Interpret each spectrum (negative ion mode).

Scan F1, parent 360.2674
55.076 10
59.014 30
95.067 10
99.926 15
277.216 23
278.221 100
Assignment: No confident match or formula. CE 27.5.

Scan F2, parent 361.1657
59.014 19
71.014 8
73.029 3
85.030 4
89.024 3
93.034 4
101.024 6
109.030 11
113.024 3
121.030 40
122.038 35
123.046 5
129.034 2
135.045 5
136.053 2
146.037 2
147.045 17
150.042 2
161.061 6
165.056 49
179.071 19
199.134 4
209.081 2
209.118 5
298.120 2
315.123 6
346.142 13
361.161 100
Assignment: Putatively Secoisolariciresinol (C20H26O6, [M-H]-): O(C)c1cc(CC(CO)C(CO)Cc2ccc(O)c(OC)c2)ccc1O. (Dibenzylbutane lignans). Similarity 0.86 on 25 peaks. CE 27.5.
Assigned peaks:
346.142 C19H22O6-•
315.123 C18H19O5- (C2H6O lost)
209.081 C11H13O4-
179.071 C10H11O3-
165.056 C9H9O3-
161.061 C10H9O2-
147.045 C9H7O2-
135.045 C8H7O2-
129.034 C9H5O-
123.046 C7H7O2-
122.038 C7H6O2-•
121.030 C7H5O2-
109.030 C6H5O2-
93.034 C6H5O-

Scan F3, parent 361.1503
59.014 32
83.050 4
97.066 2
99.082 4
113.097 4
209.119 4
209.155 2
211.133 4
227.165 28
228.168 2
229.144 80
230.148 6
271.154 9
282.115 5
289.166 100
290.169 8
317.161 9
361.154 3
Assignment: Ion formula probably C16H25O9-. Confidence 0.82. CE 27.5.
Assigned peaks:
361.154 C16H25O9- (precursor)
317.161 C15H25O7- (CO2 lost)
289.166 C14H25O6- (C2O3 lost)
229.144 C12H21O4-
227.165 C13H23O3-
209.119 C12H17O3-
113.097 C7H13O-
99.082 C6H11O-
59.014 C2H3O2-

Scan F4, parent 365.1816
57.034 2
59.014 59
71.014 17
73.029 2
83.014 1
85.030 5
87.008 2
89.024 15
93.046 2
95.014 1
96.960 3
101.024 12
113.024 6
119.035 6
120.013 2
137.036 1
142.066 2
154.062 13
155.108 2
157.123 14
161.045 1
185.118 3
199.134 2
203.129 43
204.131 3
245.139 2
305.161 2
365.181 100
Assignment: Ion C16H29O9-, likely [M-H]- of C16H30O9; structure open. Confidence 0.98. CE 27.5.
Assigned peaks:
365.181 C16H29O9- (precursor)
203.129 C10H19O4-
185.118 C10H17O3-
157.123 C9H17O2-
155.108 C9H15O2-
119.035 C4H7O4-
113.024 C5H5O3-
101.024 C4H5O3-
89.024 C3H5O3-
85.030 C4H5O2-
71.014 C3H3O2-
59.014 C2H3O2-

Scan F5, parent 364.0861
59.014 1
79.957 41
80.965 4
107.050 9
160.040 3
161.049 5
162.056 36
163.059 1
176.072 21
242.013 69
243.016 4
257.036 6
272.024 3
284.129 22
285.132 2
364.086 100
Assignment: Ion C17H18NO6S-, likely [M-H]- of C17H19NO6S; structure open. Confidence 0.99. CE 27.5.
Possible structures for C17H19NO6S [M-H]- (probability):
COc1cc2c(cc1OS(=O)(=O)O)C(Cc1ccc(O)cc1)NCC2 (in silico) 0.12
COc1cc2c(cc1OS(=O)(=O)O)CCNC2Cc1ccc(O)cc1 (in silico) 0.04
COc1cc2c(cc1OS(=O)(=O)O)C(Cc1cccc(O)c1)NCC2 (in silico) 0.03
none of these 0.81
Assigned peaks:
364.086 C17H18NO6S- (precursor)
284.129 C17H18NO3- (SO3 lost)
272.024 C10H10NO6S- (C7H8 lost)
242.013 C9H8NO5S-
176.072 C10H10NO2-
162.056 C9H8NO2-
107.050 C7H7O-
80.965 HO3S-

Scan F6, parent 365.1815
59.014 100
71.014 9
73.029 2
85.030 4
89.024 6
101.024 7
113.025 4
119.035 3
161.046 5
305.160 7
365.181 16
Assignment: The ion is C16H29O9-. Likely class: Fatty Acyls. Confidence 1.00. CE 27.5.
Assigned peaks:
365.181 C16H29O9- (precursor)
305.160 C14H25O7- (C2H4O2 lost)
161.046 C6H9O5-
113.025 C5H5O3-
101.024 C4H5O3-
89.024 C3H5O3-
71.014 C3H3O2-
59.014 C2H3O2-

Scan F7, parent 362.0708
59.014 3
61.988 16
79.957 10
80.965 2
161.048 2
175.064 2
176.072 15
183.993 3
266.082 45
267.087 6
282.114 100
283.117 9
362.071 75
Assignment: The ion is C17H16NO6S-. Confidence 0.98. CE 27.5.
Assigned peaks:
362.071 C17H16NO6S- (precursor)
282.114 C17H16NO3- (SO3 lost)
266.082 C16H12NO3- (CH4O3S lost)
176.072 C10H10NO2-

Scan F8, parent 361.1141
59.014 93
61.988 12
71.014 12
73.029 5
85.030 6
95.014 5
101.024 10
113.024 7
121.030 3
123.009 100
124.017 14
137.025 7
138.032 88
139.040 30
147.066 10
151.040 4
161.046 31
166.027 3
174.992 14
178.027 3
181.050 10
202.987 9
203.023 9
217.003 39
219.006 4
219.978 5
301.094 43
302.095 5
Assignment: The ion is C15H21O10-. Likely class: Organooxygen compounds. Confidence 1.00. CE 27.5.
Assigned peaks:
301.094 C13H17O8- (C2H4O2 lost)
181.050 C9H9O4-
161.046 C6H9O5-
151.040 C8H7O3-
147.066 C6H11O4-
139.040 C7H7O3-
138.032 C7H6O3-•
137.025 C7H5O3-
124.017 C6H4O3-•
113.024 C5H5O3-
101.024 C4H5O3-
95.014 C5H3O2-
85.030 C4H5O2-
73.029 C3H5O2-
71.014 C3H3O2-
59.014 C2H3O2-

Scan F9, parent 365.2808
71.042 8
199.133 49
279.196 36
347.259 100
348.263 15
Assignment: Not annotated. CE 27.5.

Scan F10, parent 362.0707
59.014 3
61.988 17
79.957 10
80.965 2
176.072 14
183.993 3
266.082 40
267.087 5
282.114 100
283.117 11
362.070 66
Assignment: The ion is C17H16NO6S-. Confidence 0.98. CE 27.5.
Assigned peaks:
362.070 C17H16NO6S- (precursor)
282.114 C17H16NO3- (SO3 lost)
266.082 C16H12NO3- (CH4O3S lost)
176.072 C10H10NO2-

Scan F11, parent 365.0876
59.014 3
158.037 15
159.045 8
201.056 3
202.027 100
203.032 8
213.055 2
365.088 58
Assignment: C17H18O9, seen as [M-H]-. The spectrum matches 1-hydroxy-4-[(2S,3R,4S,5S,6R)-3,4,5-trihydroxy-6-(hydroxymethyl)oxan-2-yl]oxynaphthalene-2-carboxylic acid, O=C(O)c1cc(OC2OC(CO)C(O)C(O)C2O)c2ccccc2c1O (MSI level 2). Stereochemistry is not determined. Compound class: Organic oxygen compounds > Organooxygen compounds. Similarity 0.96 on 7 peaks. CE 27.5.
Assigned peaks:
365.088 C17H17O9- (precursor)
213.055 C13H9O3-
202.027 C11H6O4-•
201.056 C12H9O3-
159.045 C10H7O2-
158.037 C10H6O2-•

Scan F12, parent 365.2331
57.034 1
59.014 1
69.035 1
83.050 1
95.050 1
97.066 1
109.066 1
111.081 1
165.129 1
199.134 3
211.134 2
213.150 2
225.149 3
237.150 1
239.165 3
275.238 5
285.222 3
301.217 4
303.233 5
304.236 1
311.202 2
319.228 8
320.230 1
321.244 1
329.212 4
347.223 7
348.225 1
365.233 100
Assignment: The ion is C21H33O5-. Confidence 1.00. CE 27.5.
Assigned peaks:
365.233 C21H33O5- (precursor)
347.223 C21H31O4- (H2O lost)
329.212 C21H29O3- (2 H2O lost)
321.244 C20H33O3- (CO2 lost)
319.228 C20H31O3- (CH2O2 lost)
311.202 C21H27O2- (3 H2O lost)
303.233 C20H31O2- (CH2O3 lost)
301.217 C20H29O2- (CH2O2 + H2O lost)
285.222 C20H29O- (CH4O4 lost)
275.238 C19H31O- (C2H2O4 lost)
239.165 C14H23O3-
237.150 C14H21O3-
225.149 C13H21O3-
213.150 C12H21O3-
211.134 C12H19O3-
199.134 C11H19O3-
165.129 C11H17O-
111.081 C7H11O-
109.066 C7H9O-
97.066 C6H9O-
95.050 C6H7O-
83.050 C5H7O-
69.035 C4H5O-
59.014 C2H3O2-
57.034 C3H5O-

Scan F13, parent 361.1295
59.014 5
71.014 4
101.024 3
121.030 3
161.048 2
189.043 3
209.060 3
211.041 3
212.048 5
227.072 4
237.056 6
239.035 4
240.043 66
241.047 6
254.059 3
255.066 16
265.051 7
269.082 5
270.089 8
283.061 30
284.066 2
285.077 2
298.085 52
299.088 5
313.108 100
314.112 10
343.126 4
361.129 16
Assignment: Ion C19H21O7-, likely [M-H]- of C19H22O7; structure open. Confidence 0.95. CE 27.5.
Assigned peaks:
361.129 C19H21O7- (precursor)
313.108 C18H17O5- (CH4O2 lost)
298.085 C17H14O5-•
283.061 C16H11O5- (C3H10O2 lost)
269.082 C16H13O4- (C3H8O3 lost)
265.051 C16H9O4- (C3H12O3 lost)
255.066 C15H11O4-
240.043 C14H8O4-•
227.072 C14H11O3-
59.014 C2H3O2-

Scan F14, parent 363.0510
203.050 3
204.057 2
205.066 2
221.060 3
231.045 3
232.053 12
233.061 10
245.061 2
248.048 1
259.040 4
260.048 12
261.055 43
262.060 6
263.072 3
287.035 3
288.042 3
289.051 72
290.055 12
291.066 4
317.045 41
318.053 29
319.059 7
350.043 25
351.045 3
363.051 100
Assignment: The ion is C20H11O7-. Likely class: Arylnaphthalene lignans. Confidence 1.00. CE 27.5.
Assigned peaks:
363.051 C20H11O7- (precursor)
350.043 C19H10O7-•
291.066 C18H11O4- (C2O3 lost)
263.072 C17H11O3- (C3O4 lost)
261.055 C17H9O3-
233.061 C16H9O2-

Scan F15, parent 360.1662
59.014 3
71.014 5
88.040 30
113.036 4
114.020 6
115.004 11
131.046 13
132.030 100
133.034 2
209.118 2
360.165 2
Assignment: Ion C16H26NO8-, likely [M-H]- of C16H27NO8; structure open. Likely class: Carboxylic acids and derivatives. Confidence 0.94. CE 27.5.
Assigned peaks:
360.165 C16H26NO8- (precursor)
132.030 C4H6NO4-
115.004 C4H3O4-
114.020 C4H4NO3-
88.040 C3H6NO2-
71.014 C3H3O2-

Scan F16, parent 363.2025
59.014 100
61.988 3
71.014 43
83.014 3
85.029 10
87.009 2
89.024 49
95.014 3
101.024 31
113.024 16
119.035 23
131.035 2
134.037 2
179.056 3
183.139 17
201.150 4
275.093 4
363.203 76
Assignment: The ion is C17H31O8-. Likely class: Fatty Acyls. Confidence 1.00. CE 27.5.
Assigned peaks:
363.203 C17H31O8- (precursor)
183.139 C11H19O2-
119.035 C4H7O4-
113.024 C5H5O3-
101.024 C4H5O3-
89.024 C3H5O3-
85.029 C4H5O2-
71.014 C3H3O2-
59.014 C2H3O2-

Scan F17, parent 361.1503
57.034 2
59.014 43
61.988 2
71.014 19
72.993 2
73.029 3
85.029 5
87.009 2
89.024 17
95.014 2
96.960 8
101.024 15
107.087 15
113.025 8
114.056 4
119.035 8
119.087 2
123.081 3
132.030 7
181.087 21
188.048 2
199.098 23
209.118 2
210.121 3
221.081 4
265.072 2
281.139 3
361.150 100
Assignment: The ion is C16H25O9-. Confidence 1.00. CE 27.5.
Assigned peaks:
361.150 C16H25O9- (precursor)
281.139 C15H21O5- (CH4O4 lost)
265.072 C13H13O6- (C3H12O3 lost)
209.118 C12H17O3-
199.098 C10H15O4-
181.087 C10H13O3-
123.081 C8H11O-
119.087 C9H11-
119.035 C4H7O4-
113.025 C5H5O3-
107.087 C8H11-
101.024 C4H5O3-
95.014 C5H3O2-
89.024 C3H5O3-
87.009 C3H3O3-
85.029 C4H5O2-
73.029 C3H5O2-
72.993 C2HO3-
71.014 C3H3O2-
59.014 C2H3O2-
57.034 C3H5O-

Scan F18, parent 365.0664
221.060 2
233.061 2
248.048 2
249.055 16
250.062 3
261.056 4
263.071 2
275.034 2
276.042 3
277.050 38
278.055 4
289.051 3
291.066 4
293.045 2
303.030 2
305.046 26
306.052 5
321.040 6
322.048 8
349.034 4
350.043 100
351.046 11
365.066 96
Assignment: The ion is C20H13O7-. Confidence 0.99. CE 27.5.
Assigned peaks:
365.066 C20H13O7- (precursor)
350.043 C19H10O7-•
277.050 C17H9O4- (C3H4O3 lost)
261.056 C17H9O3-
249.055 C16H9O3-

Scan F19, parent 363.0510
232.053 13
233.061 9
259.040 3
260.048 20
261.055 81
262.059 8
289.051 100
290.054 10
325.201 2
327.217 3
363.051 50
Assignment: The ion is C20H11O7-. Likely class: Arylnaphthalene lignans. Confidence 1.00. CE 27.5.
Assigned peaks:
363.051 C20H11O7- (precursor)
261.055 C17H9O3-
233.061 C16H9O2-

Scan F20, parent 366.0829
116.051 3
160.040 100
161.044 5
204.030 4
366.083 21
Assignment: Ion C16H16NO9-, likely [M-H]- of C16H17NO9; structure open. Confidence 1.00. CE 27.5.
Possible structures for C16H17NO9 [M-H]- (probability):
Xanthurenate-8-O-glucoside, O=C(O)c1cc(O)c2cccc(OC3OC(CO)C(O)C(O)C3O)c2n1 0.35
Zeanoside B, O=C(O)c1cc(=O)[nH]c2c(OC3OC(CO)C(O)C(O)C3O)cccc12 0.16
O=C(O)c1cc(OC2OC(CO)C(O)C(O)C2O)nc2c(O)cccc12 (in silico) 0.03
none of these 0.46
Assigned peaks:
366.083 C16H16NO9- (precursor)
204.030 C10H6NO4-
160.040 C9H6NO2-

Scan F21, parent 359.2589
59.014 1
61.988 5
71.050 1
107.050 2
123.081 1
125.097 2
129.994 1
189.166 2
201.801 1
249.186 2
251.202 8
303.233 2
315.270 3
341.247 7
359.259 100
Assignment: The ion is C23H35O3-. Confidence 0.97. CE 27.5.
Assigned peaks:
359.259 C23H35O3- (precursor)
315.270 C22H35O- (CO2 lost)
303.233 C20H31O2- (C3H4O lost)
251.202 C16H27O2-
249.186 C16H25O2-
125.097 C8H13O-
123.081 C8H11O-
107.050 C7H7O-
71.050 C4H7O-
59.014 C2H3O2-

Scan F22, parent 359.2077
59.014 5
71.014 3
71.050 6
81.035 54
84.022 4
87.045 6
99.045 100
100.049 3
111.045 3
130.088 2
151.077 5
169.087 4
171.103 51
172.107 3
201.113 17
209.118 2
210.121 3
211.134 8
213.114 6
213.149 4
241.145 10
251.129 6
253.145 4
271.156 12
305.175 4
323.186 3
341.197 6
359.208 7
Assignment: Ion C18H31O7-, likely [M-H]- of C18H32O7; structure open. Confidence 0.99. CE 27.5.
Assigned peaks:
359.208 C18H31O7- (precursor)
341.197 C18H29O6- (H2O lost)
271.156 C14H23O5- (C4H8O2 lost)
253.145 C14H21O4-
241.145 C13H21O4-
213.114 C11H17O4-
211.134 C12H19O3-
201.113 C10H17O4-
171.103 C9H15O3-
151.077 C9H11O2-
99.045 C5H7O2-
87.045 C4H7O2-
81.035 C5H5O-
71.050 C4H7O-
59.014 C2H3O2-

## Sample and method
Species named by the depositors: Rostellularia procumbens
Acquired on: Q Exactive
Data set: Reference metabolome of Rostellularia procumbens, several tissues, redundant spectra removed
